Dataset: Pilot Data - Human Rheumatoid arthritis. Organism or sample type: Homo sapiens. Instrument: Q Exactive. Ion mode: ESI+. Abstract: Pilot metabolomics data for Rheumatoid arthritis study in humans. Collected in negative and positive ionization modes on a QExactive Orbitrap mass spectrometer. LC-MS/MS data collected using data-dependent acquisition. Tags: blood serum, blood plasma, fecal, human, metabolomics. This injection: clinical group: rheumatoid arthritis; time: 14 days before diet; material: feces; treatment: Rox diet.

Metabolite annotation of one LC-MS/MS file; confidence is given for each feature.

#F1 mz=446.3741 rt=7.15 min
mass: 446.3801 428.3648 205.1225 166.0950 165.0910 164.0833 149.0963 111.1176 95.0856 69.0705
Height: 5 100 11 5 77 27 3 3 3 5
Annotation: Level 4: C27H47N3O2 | [M+H]+.
Peak assignments: 69.0705: C5H9+ | 164.0833: C10H12O2+• | 165.0910: C10H13O2+ | 205.1225: C13H17O2+ | 428.3648: C27H46N3O+ loss of H2O

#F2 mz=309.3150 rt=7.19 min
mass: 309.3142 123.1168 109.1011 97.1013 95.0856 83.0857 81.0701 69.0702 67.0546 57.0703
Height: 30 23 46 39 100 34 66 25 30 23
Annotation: The ion is C21H41O+. Confidence 0.99.
Peak assignments: 57.0703: C4H9+ | 67.0546: C5H7+ | 69.0702: C5H9+ | 81.0701: C6H9+ | 83.0857: C6H11+ | 95.0856: C7H11+ | 97.1013: C7H13+ | 109.1011: C8H13+ | 123.1168: C9H15+ | 309.3142: C21H41O+ precursor

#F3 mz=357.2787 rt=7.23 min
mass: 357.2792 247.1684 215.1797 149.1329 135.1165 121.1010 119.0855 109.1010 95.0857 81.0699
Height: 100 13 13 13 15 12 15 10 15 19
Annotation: The ion is C24H37O2+. Likely class: Steroids and steroid derivatives. Confidence 0.99.
Peak assignments: 81.0699: C6H9+ | 95.0857: C7H11+ | 109.1010: C8H13+ | 119.0855: C9H11+ | 121.1010: C9H13+ | 135.1165: C10H15+ | 149.1329: C11H17+ | 215.1797: C16H23+ | 247.1684: C16H23O2+ | 357.2792: C24H37O2+ precursor

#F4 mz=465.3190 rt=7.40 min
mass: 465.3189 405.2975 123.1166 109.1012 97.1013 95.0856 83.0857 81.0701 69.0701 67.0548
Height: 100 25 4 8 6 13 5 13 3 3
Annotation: Likely formula C25H46O6 ([M+Na]+, ion C25H46NaO6+). Confidence 0.99.
Peak assignments: 67.0548: C5H7+ | 69.0701: C5H9+ | 81.0701: C6H9+ | 83.0857: C6H11+ | 95.0856: C7H11+ | 97.1013: C7H13+ | 109.1012: C8H13+ | 123.1166: C9H15+ | 405.2975: C23H42NaO4+ loss of C2H4O2 | 465.3189: C25H46NaO6+ precursor
Candidates for C25H46O6 [M+Na]+, with the chance of each: CCCCCCCCCCCCCCCCC(OC(C)=O)C(COC(C)=O)OC(C)=O (in silico) 0.09 | not listed 0.91

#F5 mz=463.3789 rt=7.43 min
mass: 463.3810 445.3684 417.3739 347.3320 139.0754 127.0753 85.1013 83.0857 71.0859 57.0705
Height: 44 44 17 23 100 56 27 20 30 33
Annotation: The ion is C29H51O4+. Confidence 0.98.
Peak assignments: 57.0705: C4H9+ | 71.0859: C5H11+ | 83.0857: C6H11+ | 85.1013: C6H13+ | 127.0753: C7H11O2+ | 139.0754: C8H11O2+ | 347.3320: C24H43O+ | 417.3739: C28H49O2+ loss of CH2O2 | 445.3684: C29H49O3+ loss of H2O | 463.3810: C29H51O4+ precursor

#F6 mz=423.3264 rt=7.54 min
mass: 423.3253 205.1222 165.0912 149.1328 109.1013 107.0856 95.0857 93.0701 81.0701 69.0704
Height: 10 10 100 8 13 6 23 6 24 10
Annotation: The ion is C29H43O2+. Confidence 1.00.
Peak assignments: 69.0704: C5H9+ | 81.0701: C6H9+ | 93.0701: C7H9+ | 95.0857: C7H11+ | 107.0856: C8H11+ | 109.1013: C8H13+ | 149.1328: C11H17+ | 165.0912: C10H13O2+ | 205.1222: C13H17O2+ | 423.3253: C29H43O2+ precursor
Candidates, with the chance of each: CC(C)=CCCC(C)=CC=CC(C)=CCCC1(C)CCc2c(C)c(O)c(C)c(C)c2O1 as [M+H]+ 0.22 | Vatiquinone, CC(C)=CCCC(C)=CCCC(C)=CCCC(C)(O)CCC1=C(C)C(=O)C(C)=C(C)C1=O as [M+H-H2O]+ 0.21 | not listed 0.57

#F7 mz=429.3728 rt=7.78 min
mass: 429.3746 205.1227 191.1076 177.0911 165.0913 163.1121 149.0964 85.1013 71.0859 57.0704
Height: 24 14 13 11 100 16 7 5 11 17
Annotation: The ion is C29H49O2+. Confidence 0.98.
Peak assignments: 57.0704: C4H9+ | 71.0859: C5H11+ | 85.1013: C6H13+ | 149.0964: C10H13O+ | 163.1121: C11H15O+ | 165.0913: C10H13O2+ | 177.0911: C11H13O2+ | 191.1076: C12H15O2+ | 205.1227: C13H17O2+ | 429.3746: C29H49O2+ precursor

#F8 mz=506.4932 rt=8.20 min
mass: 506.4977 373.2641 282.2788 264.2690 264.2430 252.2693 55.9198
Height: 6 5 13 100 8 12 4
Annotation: ceramide; Cer 18:1;O2/15:0; C33H65NO3; [M+H-H2O]+.
Peak assignments: 252.2693: C17H34N+ | 264.2690: C18H34N+ | 282.2788: C18H36NO+ | 506.4977: C33H64NO2+ precursor

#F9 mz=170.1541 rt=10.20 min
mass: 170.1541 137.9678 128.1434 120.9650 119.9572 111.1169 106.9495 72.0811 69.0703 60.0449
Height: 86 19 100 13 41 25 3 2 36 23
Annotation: The ion is C10H20NO+. Confidence 0.99.
Peak assignments: 60.0449: C2H6NO+ | 69.0703: C5H9+ | 111.1169: C8H15+ loss of C2H5NO | 128.1434: C8H18N+ loss of C2H2O | 170.1541: C10H20NO+ precursor
